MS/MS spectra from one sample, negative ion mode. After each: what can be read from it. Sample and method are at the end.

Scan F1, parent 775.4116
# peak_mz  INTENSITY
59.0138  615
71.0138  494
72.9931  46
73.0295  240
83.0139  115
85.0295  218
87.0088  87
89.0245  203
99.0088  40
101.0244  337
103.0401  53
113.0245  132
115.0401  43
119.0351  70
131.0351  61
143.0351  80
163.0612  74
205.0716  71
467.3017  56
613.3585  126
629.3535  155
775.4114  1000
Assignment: Likely formula C38H64O16 ([M-H]-, ion C38H63O16-). Class: Prenol lipids. (p = 0.99). Collision energy 27.5.
Fragment ions: 59.0138 C2H3O2-; 71.0138 C3H3O2-; 72.9931 C2HO3-; 73.0295 C3H5O2-; 83.0139 C4H3O2-; 85.0295 C4H5O2-; 87.0088 C3H3O3-; 89.0245 C3H5O3-; 99.0088 C4H3O3-; 101.0244 C4H5O3-; 103.0401 C4H7O3-; 113.0245 C5H5O3-; 115.0401 C5H7O3-; 119.0351 C4H7O4-; 131.0351 C5H7O4-; 143.0351 C6H7O4-; 163.0612 C6H11O5-; 205.0716 C8H13O6-; 467.3017 C26H43O7-; 775.4114 precursor

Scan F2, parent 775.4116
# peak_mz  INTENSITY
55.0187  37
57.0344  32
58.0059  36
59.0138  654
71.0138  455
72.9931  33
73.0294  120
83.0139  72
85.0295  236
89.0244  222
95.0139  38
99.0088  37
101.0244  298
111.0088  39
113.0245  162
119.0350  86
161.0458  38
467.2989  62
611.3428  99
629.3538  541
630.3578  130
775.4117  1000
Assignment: Likely formula C38H64O16 ([M-H]-, ion C38H63O16-). (p = 0.99). Collision energy 27.5.
Fragment ions: 55.0187 C3H3O-; 57.0344 C3H5O-; 59.0138 C2H3O2-; 71.0138 C3H3O2-; 72.9931 C2HO3-; 73.0294 C3H5O2-; 83.0139 C4H3O2-; 85.0295 C4H5O2-; 89.0244 C3H5O3-; 95.0139 C5H3O2-; 99.0088 C4H3O3-; 101.0244 C4H5O3-; 111.0088 C5H3O3-; 113.0245 C5H5O3-; 119.0350 C4H7O4-; 161.0458 C6H9O5-; 775.4117 precursor

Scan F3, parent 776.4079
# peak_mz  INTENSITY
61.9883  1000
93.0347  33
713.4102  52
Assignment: Unassigned. Collision energy 27.5.

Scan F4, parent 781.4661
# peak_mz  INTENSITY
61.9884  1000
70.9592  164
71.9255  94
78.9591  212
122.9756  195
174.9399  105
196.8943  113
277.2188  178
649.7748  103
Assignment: No annotation. Collision energy 27.5.

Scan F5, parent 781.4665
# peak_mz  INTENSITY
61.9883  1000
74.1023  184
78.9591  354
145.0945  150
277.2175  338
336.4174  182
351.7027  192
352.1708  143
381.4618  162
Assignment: No annotation. Collision energy 27.5.

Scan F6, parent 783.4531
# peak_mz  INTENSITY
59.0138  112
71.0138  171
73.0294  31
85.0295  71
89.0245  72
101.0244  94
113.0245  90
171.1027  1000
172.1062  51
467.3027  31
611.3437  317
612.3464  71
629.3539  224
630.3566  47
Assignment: Ion formula C41H67O14-; adduct and structure open. (p = 0.91). Collision energy 27.5.
Fragment ions: 59.0138 C2H3O2-; 71.0138 C3H3O2-; 85.0295 C4H5O2-; 89.0245 C3H5O3-; 101.0244 C4H5O3-; 113.0245 C5H5O3-; 171.1027 C9H15O3-; 611.3437 C32H51O11-; 629.3539 C32H53O12-

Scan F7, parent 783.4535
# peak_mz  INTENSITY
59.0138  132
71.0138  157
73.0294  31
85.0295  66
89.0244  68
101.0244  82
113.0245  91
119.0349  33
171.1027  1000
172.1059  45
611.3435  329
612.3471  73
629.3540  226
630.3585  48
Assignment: Ion formula C41H67O14-; adduct and structure open. (p = 0.91). Collision energy 27.5.
Fragment ions: 59.0138 C2H3O2-; 71.0138 C3H3O2-; 85.0295 C4H5O2-; 89.0244 C3H5O3-; 101.0244 C4H5O3-; 113.0245 C5H5O3-; 171.1027 C9H15O3-; 611.3435 C32H51O11-; 629.3540 C32H53O12-

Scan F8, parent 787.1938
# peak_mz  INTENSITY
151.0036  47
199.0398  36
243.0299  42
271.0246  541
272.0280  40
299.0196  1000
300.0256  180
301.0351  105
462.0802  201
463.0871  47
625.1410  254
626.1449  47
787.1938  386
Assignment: O=c1c(OC2OC(CO)C(O)C(O)C2O)c(-c2ccc(O)c(O)c2)oc2cc(OC3OC(COC4OC(CO)C(O)C(O)C4O)C(O)C(O)C3O)cc(O)c12 or a close isomer (C33H40O22, [M-H]-). Class: Flavonoids. (p = 0.95). Collision energy 27.5.
Chance of each structure for C33H40O22 [M-H]-: O=c1c(OC2OC(CO)C(O)C(O)C2OC2OC(CO)C(O)C(O)C2O)c(-c2ccc(O)c(O)c2)oc2cc(OC3OC(CO)C(O)C(O)C3O)cc(O)c12 (20%); O=c1c(OC2OC(COC3OC(CO)C(O)C(O)C3O)C(O)C(O)C2O)c(-c2ccc(O)c(O)c2)oc2cc(OC3OC(CO)C(O)C(O)C3O)cc(O)c12 (18%); O=c1c(OC2OC(CO)C(OC3OC(CO)C(O)C(O)C3O)C(O)C2O)c(-c2ccc(O)c(O)c2)oc2cc(OC3OC(CO)C(O)C(O)C3O)cc(O)c12 (9%); O=c1c(OC2OC(CO)C(O)C(O)C2O)c(-c2ccc(O)c(O)c2)oc2cc(OC3OC(COC4OC(CO)C(O)C(O)C4O)C(O)C(O)C3O)cc(O)c12 (4%); O=c1c(OC2OC(CO)C(O)C(O)C2O)c(-c2ccc(O)c(O)c2)oc2cc(OC3OC(CO)C(OC4OC(CO)C(O)C(O)C4O)C(O)C3O)cc(O)c12 (3%); none of these (46%)
Fragment ions: 243.0299 C13H7O5-; 462.0802 C21H18O12-•; 625.1410 C27H29O17-; 787.1938 precursor

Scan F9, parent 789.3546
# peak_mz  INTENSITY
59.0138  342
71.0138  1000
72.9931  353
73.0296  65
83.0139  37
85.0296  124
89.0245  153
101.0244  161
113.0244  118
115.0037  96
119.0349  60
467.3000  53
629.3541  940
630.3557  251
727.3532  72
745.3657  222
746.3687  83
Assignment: Likely formula C37H58O18 ([M-H]-, ion C37H57O18-). (p = 0.92). Collision energy 27.5.
Fragment ions: 59.0138 C2H3O2-; 71.0138 C3H3O2-; 72.9931 C2HO3-; 73.0296 C3H5O2-; 85.0296 C4H5O2-; 89.0245 C3H5O3-; 101.0244 C4H5O3-; 113.0244 C5H5O3-; 115.0037 C4H3O4-; 119.0349 C4H7O4-; 629.3541 C32H53O12-; 745.3657 C36H57O16- (CO2 lost)

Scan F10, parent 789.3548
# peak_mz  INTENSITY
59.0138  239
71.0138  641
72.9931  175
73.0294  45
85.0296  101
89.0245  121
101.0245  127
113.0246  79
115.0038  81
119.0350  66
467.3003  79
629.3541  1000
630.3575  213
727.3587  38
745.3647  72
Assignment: Likely formula C37H58O18 ([M-H]-, ion C37H57O18-). (p = 0.92). Collision energy 27.5.
Fragment ions: 59.0138 C2H3O2-; 71.0138 C3H3O2-; 72.9931 C2HO3-; 73.0294 C3H5O2-; 85.0296 C4H5O2-; 89.0245 C3H5O3-; 101.0245 C4H5O3-; 113.0246 C5H5O3-; 115.0038 C4H3O4-; 119.0350 C4H7O4-; 629.3541 C32H53O12-

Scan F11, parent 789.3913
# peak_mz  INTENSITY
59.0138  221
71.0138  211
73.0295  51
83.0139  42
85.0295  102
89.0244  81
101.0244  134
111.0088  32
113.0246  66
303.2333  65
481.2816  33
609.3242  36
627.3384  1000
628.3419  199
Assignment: Likely formula C38H62O17 ([M-H]-, ion C38H61O17-). (p = 0.93). Collision energy 27.5.
Fragment ions: 59.0138 C2H3O2-; 71.0138 C3H3O2-; 73.0295 C3H5O2-; 83.0139 C4H3O2-; 85.0295 C4H5O2-; 89.0244 C3H5O3-; 101.0244 C4H5O3-; 113.0246 C5H5O3-; 303.2333 C20H31O2-; 627.3384 C32H51O12-

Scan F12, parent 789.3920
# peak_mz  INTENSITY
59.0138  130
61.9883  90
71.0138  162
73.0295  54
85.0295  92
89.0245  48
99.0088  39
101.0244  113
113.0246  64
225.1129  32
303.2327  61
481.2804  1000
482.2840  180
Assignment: Ion formula C38H61O17-; adduct and structure open. (p = 0.90). Collision energy 27.5.
Fragment ions: 59.0138 C2H3O2-; 71.0138 C3H3O2-; 73.0295 C3H5O2-; 85.0295 C4H5O2-; 89.0245 C3H5O3-; 101.0244 C4H5O3-; 113.0246 C5H5O3-; 481.2804 C26H41O8-

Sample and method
Species named by the depositors: Lycium chinense
Instrument: Q Exactive
Title: Reference metabolome of Lycium chinense, several tissues, redundant spectra removed
